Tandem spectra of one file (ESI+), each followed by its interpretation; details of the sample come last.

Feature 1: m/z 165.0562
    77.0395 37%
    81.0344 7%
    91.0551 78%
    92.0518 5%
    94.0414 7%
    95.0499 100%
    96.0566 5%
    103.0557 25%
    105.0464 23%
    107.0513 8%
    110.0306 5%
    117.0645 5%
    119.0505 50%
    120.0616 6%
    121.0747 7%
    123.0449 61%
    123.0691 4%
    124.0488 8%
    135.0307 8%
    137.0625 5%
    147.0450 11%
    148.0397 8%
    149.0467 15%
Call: Ion formula C9H9O3+; adduct and structure open. (p = 1.00). Observed at 0.4 min.
Peak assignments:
  77.0395 C6H5+ (C3H4O3 lost)
  81.0344 C5H5O+ (C4H4O2 lost)
  91.0551 C7H7+ (C2H2O3 lost)
  95.0499 C6H7O+ (C3H2O2 lost)
  103.0557 C8H7+ (CH2O3 lost)
  107.0513 C7H7O+ (C2H2O2 lost)
  119.0505 C8H7O+ (CH2O2 lost)
  123.0449 C7H7O2+ (C2H2O lost)
  147.0450 C9H7O2+ (H2O lost)

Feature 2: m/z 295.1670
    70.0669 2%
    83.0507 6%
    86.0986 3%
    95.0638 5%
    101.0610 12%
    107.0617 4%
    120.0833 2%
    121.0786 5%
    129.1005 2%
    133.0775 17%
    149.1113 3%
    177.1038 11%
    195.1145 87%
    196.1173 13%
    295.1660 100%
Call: Ion formula C15H23N2O4+; adduct and structure open. (p = 1.00). Observed at 2.1 min.
Peak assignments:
  83.0507 C5H7O+
  101.0610 C5H9O2+ (C10H14N2O2 lost)
  107.0617 C6H7N2+ (C9H16O4 lost)
  133.0775 C8H9N2+ (C7H14O4 lost)
  177.1038 C10H13N2O+ (C5H10O3 lost)
  195.1145 C10H15N2O2+ (C5H8O2 lost)
  295.1660 C15H23N2O4+ (precursor)

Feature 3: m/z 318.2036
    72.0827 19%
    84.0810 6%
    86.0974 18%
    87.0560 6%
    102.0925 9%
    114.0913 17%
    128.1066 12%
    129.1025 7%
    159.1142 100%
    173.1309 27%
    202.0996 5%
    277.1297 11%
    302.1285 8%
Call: Likely formula C14H27N3O5 ([M+H]+, ion C14H28N3O5+). Class: Carboxylic acids and derivatives. (p = 0.96). Observed at 2.2 min.
Chance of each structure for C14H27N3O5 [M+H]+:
  Ser-Val-Leu, CC(C)CC(NC(=O)C(NC(=O)C(N)CO)C(C)C)C(=O)O: 14%
  Ser-Val-Ile, CCC(C)C(NC(=O)C(NC(=O)C(N)CO)C(C)C)C(=O)O: 7%
  something else: 79%
Peak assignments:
  72.0827 C4H10N+
  84.0810 C5H10N+
  86.0974 C5H12N+
  87.0560 C3H7N2O+
  102.0925 C5H12NO+
  114.0913 C6H12NO+
  129.1025 C6H13N2O+ (C8H15NO4 lost)
  159.1142 C7H15N2O2+ (C7H13NO3 lost)
  173.1309 C8H17N2O2+ (C6H11NO3 lost)
  202.0996 C11H12N3O+ (C3H16O4 lost)

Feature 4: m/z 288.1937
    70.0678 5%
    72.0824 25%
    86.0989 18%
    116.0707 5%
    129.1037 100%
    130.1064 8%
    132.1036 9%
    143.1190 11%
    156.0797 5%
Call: Likely formula C13H25N3O4 ([M+H]+, ion C13H26N3O4+). Class: Carboxylic acids and derivatives. (p = 0.98). Observed at 2.2 min.
Chance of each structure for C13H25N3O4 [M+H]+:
  Gly-Val-Leu, CC(C)CC(NC(=O)C(NC(=O)CN)C(C)C)C(=O)O: 32%
  Gly-Val-Ile, CCC(C)C(NC(=O)C(NC(=O)CN)C(C)C)C(=O)O: 7%
  something else: 61%
Peak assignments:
  72.0824 C4H10N+
  116.0707 C5H10NO2+ (C8H16N2O2 lost)
  129.1037 C6H13N2O+ (C7H13NO3 lost)
  132.1036 C6H14NO2+ (C7H12N2O2 lost)
  143.1190 C7H15N2O+ (C6H11NO3 lost)

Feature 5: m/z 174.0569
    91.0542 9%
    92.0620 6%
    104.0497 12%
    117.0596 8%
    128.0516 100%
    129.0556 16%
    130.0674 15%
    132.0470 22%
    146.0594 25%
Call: Ion formula C10H8NO2+; adduct and structure open. Class: Indoles and derivatives. (p = 1.00). Observed at 2.4 min.
Chance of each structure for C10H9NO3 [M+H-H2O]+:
  (2-oxo-2,3-dihydro-1H-indol-3-yl)acetic acid, O=C(O)CC1C(O)=Nc2ccccc21: 30%
  something else: 70%
Peak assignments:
  91.0542 C7H7+ (C3HNO2 lost)
  104.0497 C7H6N+ (C3H2O2 lost)
  128.0516 C9H6N+ (CH2O2 lost)
  130.0674 C9H8N+ (CO2 lost)
  132.0470 C8H6NO+ (C2H2O lost)

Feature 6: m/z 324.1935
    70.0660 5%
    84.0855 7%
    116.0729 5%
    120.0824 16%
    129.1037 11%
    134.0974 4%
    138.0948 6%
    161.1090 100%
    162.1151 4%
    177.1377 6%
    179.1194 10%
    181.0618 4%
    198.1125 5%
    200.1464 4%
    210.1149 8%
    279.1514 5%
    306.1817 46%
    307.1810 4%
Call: Level 4: C16H25N3O4 | [M+H]+. Observed at 2.6 min.
Peak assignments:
  70.0660 C4H8N+
  116.0729 C5H10NO2+
  120.0824 C8H10N+
  129.1037 C6H13N2O+ (C10H13NO3 lost)
  134.0974 C9H12N+ (C7H14N2O4 lost)
  161.1090 C10H13N2+ (C6H13NO4 lost)
  179.1194 C10H15N2O+ (C6H11NO3 lost)
  181.0618 C8H9N2O3+ (C8H17NO lost)
  198.1125 C10H16NO3+ (C6H10N2O lost)
  200.1464 C14H18N+ (C2H8N2O4 lost)
  210.1149 C11H16NO3+ (C5H10N2O lost)
  306.1817 C16H24N3O3+ (H2O lost)

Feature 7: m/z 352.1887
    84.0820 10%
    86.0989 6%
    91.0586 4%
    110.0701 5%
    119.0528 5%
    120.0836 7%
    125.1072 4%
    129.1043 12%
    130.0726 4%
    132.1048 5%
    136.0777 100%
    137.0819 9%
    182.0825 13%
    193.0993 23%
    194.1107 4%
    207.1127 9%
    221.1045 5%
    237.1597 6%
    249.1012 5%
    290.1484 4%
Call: Likely formula C17H25N3O5 ([M+H]+, ion C17H26N3O5+). (p = 0.97). Observed at 2.7 min.
Chance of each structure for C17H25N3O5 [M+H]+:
  Gly-Tyr-Leu, CC(C)CC(NC(=O)C(Cc1ccc(O)cc1)NC(=O)CN)C(=O)O: 7%
  Gly-Leu-Tyr, CC(C)CC(NC(=O)CN)C(=O)NC(Cc1ccc(O)cc1)C(=O)O: 4%
  something else: 89%
Peak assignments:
  84.0820 C5H10N+
  129.1043 C6H13N2O+
  136.0777 C8H10NO+
  182.0825 C9H12NO3+ (C8H14N2O2 lost)
  193.0993 C10H13N2O2+ (C7H13NO3 lost)

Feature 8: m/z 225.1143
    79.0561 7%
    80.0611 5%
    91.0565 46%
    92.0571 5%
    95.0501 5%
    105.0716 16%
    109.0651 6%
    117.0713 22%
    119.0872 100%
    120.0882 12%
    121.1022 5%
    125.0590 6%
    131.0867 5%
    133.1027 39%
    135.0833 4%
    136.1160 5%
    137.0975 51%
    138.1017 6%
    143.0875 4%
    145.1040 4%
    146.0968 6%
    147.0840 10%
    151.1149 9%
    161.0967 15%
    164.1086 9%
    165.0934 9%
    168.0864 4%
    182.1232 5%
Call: Ion formula C12H17O4+; adduct and structure open. (p = 1.00). Observed at 3.0 min.
Peak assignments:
  79.0561 C6H7+ (C6H10O4 lost)
  91.0565 C7H7+ (C5H10O4 lost)
  95.0501 C6H7O+ (C6H10O3 lost)
  105.0716 C8H9+ (C4H8O4 lost)
  109.0651 C7H9O+ (C5H8O3 lost)
  117.0713 C9H9+ (C3H8O4 lost)
  119.0872 C9H11+ (C3H6O4 lost)
  121.1022 C9H13+ (C3H4O4 lost)
  131.0867 C10H11+ (C2H6O4 lost)
  133.1027 C10H13+ (C2H4O4 lost)
  137.0975 C9H13O+ (C3H4O3 lost)
  161.0967 C11H13O+ (CH2O2 + H2O lost)
  165.0934 C10H13O2+ (C2H4O2 lost)

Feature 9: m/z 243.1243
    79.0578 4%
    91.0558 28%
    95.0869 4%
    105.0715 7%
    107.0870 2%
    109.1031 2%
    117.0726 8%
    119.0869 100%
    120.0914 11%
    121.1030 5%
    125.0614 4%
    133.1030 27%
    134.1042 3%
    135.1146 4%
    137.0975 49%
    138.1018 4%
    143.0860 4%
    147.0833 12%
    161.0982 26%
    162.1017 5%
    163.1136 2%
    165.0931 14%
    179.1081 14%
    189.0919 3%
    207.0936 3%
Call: Likely formula C12H18O5 ([M+H]+, ion C12H19O5+). (p = 0.97). Observed at 3.0 min.
Peak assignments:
  91.0558 C7H7+ (C5H12O5 lost)
  95.0869 C7H11+ (C5H8O5 lost)
  105.0715 C8H9+ (C4H10O5 lost)
  119.0869 C9H11+ (C3H8O5 lost)
  121.1030 C9H13+ (C3H6O5 lost)
  125.0614 C7H9O2+ (C5H10O3 lost)
  133.1030 C10H13+ (C2H6O5 lost)
  137.0975 C9H13O+ (C3H6O4 lost)
  143.0860 C11H11+ (CH8O5 lost)
  161.0982 C11H13O+ (CH6O4 lost)
  165.0931 C10H13O2+ (C2H6O3 lost)
  179.1081 C11H15O2+ (CH2O2 + H2O lost)

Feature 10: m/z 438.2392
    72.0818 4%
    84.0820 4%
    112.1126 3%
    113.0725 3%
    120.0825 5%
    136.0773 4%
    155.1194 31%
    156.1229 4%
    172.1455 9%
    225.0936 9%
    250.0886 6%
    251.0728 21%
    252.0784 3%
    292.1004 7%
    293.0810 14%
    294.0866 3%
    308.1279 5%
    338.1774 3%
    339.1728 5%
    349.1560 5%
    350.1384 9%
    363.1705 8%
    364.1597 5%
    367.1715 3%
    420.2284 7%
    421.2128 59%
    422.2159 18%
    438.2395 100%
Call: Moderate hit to Lunarine, O=C1CCC23C=CC(=O)NCCCCNCCCNC(=O)C=Cc4ccc(c2c4)OC3C1; C25H31N3O4 as [M+H]+. The formula is firmer than the structure. (Coumarans). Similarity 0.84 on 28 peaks. Observed at 3.0 min.
Peak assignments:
  72.0818 C4H10N+
  84.0820 C5H10N+
  112.1126 C7H14N+
  113.0725 C5H9N2O+
  155.1194 C8H15N2O+
  172.1455 C8H18N3O+
  225.0936 C15H13O2+
  251.0728 C16H11O3+ (C9H21N3O lost)
  292.1004 C18H14NO3+ (C7H18N2O lost)
  293.0810 C18H13O4+ (C7H19N3 lost)
  338.1774 C21H24NO3+ (C4H8N2O lost)
  339.1728 C20H23N2O3+ (C5H9NO lost)
  349.1560 C21H21N2O3+ (C4H11NO lost)
  363.1705 C22H23N2O3+ (C3H9NO lost)
  420.2284 C25H30N3O3+ (H2O lost)
  421.2128 C25H29N2O4+ (NH3 lost)
  438.2395 C25H32N3O4+ (precursor)

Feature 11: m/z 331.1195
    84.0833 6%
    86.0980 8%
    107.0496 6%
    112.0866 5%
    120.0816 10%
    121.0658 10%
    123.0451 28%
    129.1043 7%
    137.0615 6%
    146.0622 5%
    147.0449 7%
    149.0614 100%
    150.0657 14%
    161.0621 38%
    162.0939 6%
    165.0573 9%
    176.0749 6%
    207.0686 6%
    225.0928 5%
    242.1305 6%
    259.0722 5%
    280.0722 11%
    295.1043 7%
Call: Likely formula C18H18O6 ([M+H]+, ion C18H19O6+). Class: Furanoid lignans. (p = 0.93). Observed at 3.2 min.
Chance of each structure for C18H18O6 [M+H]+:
  3,4-bis[(3,4-dihydroxyphenyl)methyl]oxolan-2-one, O=C1OCC(Cc2ccc(O)c(O)c2)C1Cc1ccc(O)c(O)c1: 13%
  O=C1OCC(Cc2cc(O)cc(O)c2)C1Cc1cc(O)cc(O)c1 (in silico): 6%
  something else: 81%
Peak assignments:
  107.0496 C7H7O+
  121.0658 C8H9O+
  123.0451 C7H7O2+
  137.0615 C8H9O2+ (C10H10O4 lost)
  147.0449 C9H7O2+ (C9H12O4 lost)
  149.0614 C9H9O2+ (C9H10O4 lost)
  161.0621 C10H9O2+ (C8H10O4 lost)
  165.0573 C9H9O3+ (C9H10O3 lost)
  207.0686 C11H11O4+ (C7H8O2 lost)
  225.0928 C15H13O2+ (C3H6O4 lost)

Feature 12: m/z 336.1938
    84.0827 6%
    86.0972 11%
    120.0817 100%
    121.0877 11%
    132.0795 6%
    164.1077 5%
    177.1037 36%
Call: Likely formula C17H25N3O4 ([M+H]+, ion C17H26N3O4+). (p = 0.97). Observed at 3.2 min.
Chance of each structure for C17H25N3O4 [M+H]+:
  Gly-Phe-Leu, CC(C)CC(NC(=O)C(Cc1ccccc1)NC(=O)CN)C(=O)O: 20%
  Gly-Phe-Ile, CCC(C)C(NC(=O)C(Cc1ccccc1)NC(=O)CN)C(=O)O: 6%
  Phe-Gly-Leu, CC(C)CC(NC(=O)CNC(=O)C(N)Cc1ccccc1)C(=O)O: 3%
  something else: 71%
Peak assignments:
  84.0827 C5H10N+
  86.0972 C5H12N+
  120.0817 C8H10N+
  164.1077 C10H14NO+ (C7H12N2O3 lost)
  177.1037 C10H13N2O+ (C7H13NO3 lost)

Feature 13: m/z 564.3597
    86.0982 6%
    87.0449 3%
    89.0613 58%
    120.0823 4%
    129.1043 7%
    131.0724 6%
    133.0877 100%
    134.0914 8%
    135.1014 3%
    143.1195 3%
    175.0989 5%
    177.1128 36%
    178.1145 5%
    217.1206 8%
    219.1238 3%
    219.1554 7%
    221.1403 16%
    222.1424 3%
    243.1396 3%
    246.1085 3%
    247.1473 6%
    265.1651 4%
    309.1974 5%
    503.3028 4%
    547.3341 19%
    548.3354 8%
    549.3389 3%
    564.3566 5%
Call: Ion formula C24H54NO13+; adduct and structure open. Class: Organooxygen compounds. (p = 1.00). Observed at 3.3 min.
Peak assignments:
  89.0613 C4H9O2+
  131.0724 C6H11O3+
  133.0877 C6H13O3+
  175.0989 C8H15O4+
  177.1128 C8H17O4+
  221.1403 C10H21O5+
  547.3341 C24H51O13+ (NH3 lost)

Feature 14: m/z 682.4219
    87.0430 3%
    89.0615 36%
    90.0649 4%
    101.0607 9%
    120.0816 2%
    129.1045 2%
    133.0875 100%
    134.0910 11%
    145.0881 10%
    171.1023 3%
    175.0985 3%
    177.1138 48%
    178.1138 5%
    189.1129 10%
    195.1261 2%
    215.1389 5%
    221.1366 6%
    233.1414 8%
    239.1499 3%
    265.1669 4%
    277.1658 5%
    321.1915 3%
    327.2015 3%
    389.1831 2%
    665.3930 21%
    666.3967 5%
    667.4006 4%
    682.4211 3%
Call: Tentative composition C29H64NO16+. (p = 0.80). Observed at 3.3 min.
Peak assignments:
  89.0615 C4H9O2+
  101.0607 C5H9O2+
  133.0875 C6H13O3+
  145.0881 C7H13O3+
  177.1138 C8H17O4+
  189.1129 C9H17O4+
  233.1414 C11H21O5+
  277.1658 C13H25O6+
  682.4211 C29H64NO16+ (precursor)

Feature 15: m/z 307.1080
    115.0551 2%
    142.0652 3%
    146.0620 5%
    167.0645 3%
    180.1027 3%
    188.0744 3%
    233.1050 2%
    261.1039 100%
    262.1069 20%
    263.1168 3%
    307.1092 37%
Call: Likely formula C18H14N2O3 ([M+H]+, ion C18H15N2O3+). (p = 0.93). Observed at 3.3 min.
Peak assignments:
  146.0620 C9H8NO+ (C9H7NO2 lost)
  261.1039 C17H13N2O+ (CH2O2 lost)
  307.1092 C18H15N2O3+ (precursor)

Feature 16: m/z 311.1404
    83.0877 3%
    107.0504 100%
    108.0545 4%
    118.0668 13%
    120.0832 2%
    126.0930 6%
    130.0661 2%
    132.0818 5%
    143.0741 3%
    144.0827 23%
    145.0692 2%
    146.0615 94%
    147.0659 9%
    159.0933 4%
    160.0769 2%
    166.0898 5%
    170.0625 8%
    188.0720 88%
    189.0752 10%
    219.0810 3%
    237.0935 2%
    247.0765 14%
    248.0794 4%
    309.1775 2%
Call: Likely formula C18H18N2O3 ([M+H]+, ion C18H19N2O3+). (p = 0.98). Observed at 3.4 min.
Chance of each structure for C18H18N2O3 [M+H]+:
  O=C(O)C(Cc1c[nH]c2ccccc12)NCc1ccc(O)cc1: 30%
  something else: 70%
Peak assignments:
  107.0504 C7H7O+
  118.0668 C8H8N+ (C10H11NO3 lost)
  126.0930 C7H12NO+ (C11H7NO2 lost)
  132.0818 C9H10N+ (C9H9NO3 lost)
  144.0827 C10H10N+ (C8H9NO3 lost)
  146.0615 C9H8NO+ (C9H11NO2 lost)
  170.0625 C11H8NO+ (C7H11NO2 lost)
  188.0720 C11H10NO2+ (C7H9NO lost)
  247.0765 C17H11O2+ (CH8N2O lost)

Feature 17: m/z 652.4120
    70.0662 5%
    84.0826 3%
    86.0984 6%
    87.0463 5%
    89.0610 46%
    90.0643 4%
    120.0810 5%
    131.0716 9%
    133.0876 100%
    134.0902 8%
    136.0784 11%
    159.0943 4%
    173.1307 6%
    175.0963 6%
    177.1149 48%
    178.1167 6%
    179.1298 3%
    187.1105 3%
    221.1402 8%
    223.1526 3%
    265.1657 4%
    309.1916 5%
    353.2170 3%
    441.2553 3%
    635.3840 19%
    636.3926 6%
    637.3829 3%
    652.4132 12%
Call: Ion formula C28H62NO15+; adduct and structure open. Class: Organooxygen compounds. (p = 1.00). Observed at 3.4 min.
Peak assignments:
  89.0610 C4H9O2+
  131.0716 C6H11O3+
  133.0876 C6H13O3+
  177.1149 C8H17O4+
  221.1402 C10H21O5+
  309.1916 C14H29O7+
  652.4132 C28H62NO15+ (precursor)

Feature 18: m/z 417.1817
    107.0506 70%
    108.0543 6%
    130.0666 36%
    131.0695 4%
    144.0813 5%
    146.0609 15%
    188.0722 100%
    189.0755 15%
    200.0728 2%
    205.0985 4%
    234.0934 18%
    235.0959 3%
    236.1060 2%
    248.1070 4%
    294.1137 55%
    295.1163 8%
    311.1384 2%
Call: Likely formula C25H24N2O4 ([M+H]+, ion C25H25N2O4+). (p = 0.99). Observed at 3.8 min.
Peak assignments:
  107.0506 C7H7O+
  130.0666 C9H8N+
  144.0813 C10H10N+
  146.0609 C9H8NO+
  188.0722 C11H10NO2+
  234.0934 C16H12NO+ (C9H13NO3 lost)
  294.1137 C18H16NO3+ (C7H9NO lost)

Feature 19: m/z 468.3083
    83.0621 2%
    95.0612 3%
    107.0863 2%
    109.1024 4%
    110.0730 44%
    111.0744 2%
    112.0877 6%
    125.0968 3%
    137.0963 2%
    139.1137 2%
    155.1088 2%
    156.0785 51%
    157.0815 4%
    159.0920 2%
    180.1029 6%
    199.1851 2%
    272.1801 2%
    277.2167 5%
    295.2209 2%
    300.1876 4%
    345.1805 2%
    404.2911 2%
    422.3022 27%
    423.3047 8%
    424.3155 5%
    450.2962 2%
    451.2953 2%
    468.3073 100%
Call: Likely formula C24H41N3O6 ([M+H]+, ion C24H42N3O6+). (p = 0.93). Observed at 4.0 min.
Peak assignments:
  83.0621 C4H7N2+
  95.0612 C5H7N2+
  109.1024 C8H13+
  110.0730 C5H8N3+
  112.0877 C5H10N3+
  125.0968 C8H13O+
  156.0785 C6H10N3O2+
  159.0920 C10H11N2+
  180.1029 C10H14NO2+
  422.3022 C23H40N3O4+ (CH2O2 lost)
  450.2962 C24H40N3O5+ (H2O lost)
  468.3073 C24H42N3O6+ (precursor)

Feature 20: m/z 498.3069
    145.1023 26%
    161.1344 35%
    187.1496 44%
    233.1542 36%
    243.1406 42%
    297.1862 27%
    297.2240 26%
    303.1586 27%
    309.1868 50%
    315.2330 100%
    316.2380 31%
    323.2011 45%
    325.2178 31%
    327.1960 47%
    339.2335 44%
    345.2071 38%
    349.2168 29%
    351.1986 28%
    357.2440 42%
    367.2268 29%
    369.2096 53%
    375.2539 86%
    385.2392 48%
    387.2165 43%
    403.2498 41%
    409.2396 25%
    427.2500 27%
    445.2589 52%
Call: Ion formula C26H44NO8+; adduct and structure open. (p = 0.93). Observed at 4.1 min.
Peak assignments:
  145.1023 C11H13+
  161.1344 C12H17+
  187.1496 C14H19+
  233.1542 C15H21O2+
  243.1406 C16H19O2+
  315.2330 C21H31O2+ (C5H13NO6 lost)
  339.2335 C23H31O2+ (C3H13NO6 lost)
  349.2168 C24H29O2+ (C2H15NO6 lost)
  351.1986 C23H27O3+ (C3H17NO5 lost)
  357.2440 C23H33O3+ (C3H11NO5 lost)
  367.2268 C24H31O3+ (C2H13NO5 lost)
  369.2096 C23H29O4+ (C3H15NO4 lost)
  375.2539 C23H35O4+ (C3H9NO4 lost)
  385.2392 C24H33O4+ (C2H11NO4 lost)
  403.2498 C24H35O5+ (C2H9NO3 lost)
  409.2396 C26H33O4+ (H11NO4 lost)
  427.2500 C26H35O5+ (H9NO3 lost)
  445.2589 C26H37O6+ (2 H2O + NH3 lost)

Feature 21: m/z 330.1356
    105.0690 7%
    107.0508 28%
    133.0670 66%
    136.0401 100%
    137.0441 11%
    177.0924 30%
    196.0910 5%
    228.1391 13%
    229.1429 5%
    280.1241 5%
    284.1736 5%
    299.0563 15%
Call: Likely formula C18H19NO5 ([M+H]+, ion C18H20NO5+). Class: Benzene and substituted derivatives. (p = 0.94). Observed at 4.3 min.
Peak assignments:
  107.0508 C7H7O+
  133.0670 C9H9O+ (C9H11NO4 lost)
  136.0401 C7H6NO2+ (C11H14O3 lost)
  177.0924 C11H13O2+ (C7H7NO3 lost)
  228.1391 C15H18NO+ (C3H2O4 lost)

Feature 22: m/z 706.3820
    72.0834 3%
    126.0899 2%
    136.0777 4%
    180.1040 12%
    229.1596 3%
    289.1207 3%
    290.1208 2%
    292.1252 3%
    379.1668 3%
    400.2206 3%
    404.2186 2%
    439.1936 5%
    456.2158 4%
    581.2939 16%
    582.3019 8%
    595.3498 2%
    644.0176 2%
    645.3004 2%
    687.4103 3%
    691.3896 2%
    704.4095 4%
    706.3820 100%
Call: Formula C42H48FN5O4 ([M+H]+), rings plus double bonds: 21. No structure assigned. Observed at 4.4 min.
Peak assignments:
  229.1596 C16H21O+
  289.1207 C15H17N2O4+
  706.3820 C42H49FN5O4+ (precursor)

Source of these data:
Organism: Homo sapiens
Acquired on: maXis
Preparation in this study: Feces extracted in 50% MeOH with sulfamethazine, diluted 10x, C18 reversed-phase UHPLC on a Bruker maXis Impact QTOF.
Extract: 50% methanol
Method: C18 RP-UHPLC, Bruker maXis Impact
Treatment: no buffer
Clinical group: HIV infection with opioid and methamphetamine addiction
Material: feces
Data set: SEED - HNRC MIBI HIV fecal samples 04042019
Tags: CMI, SEED, HIV, fecal, Human
Accession: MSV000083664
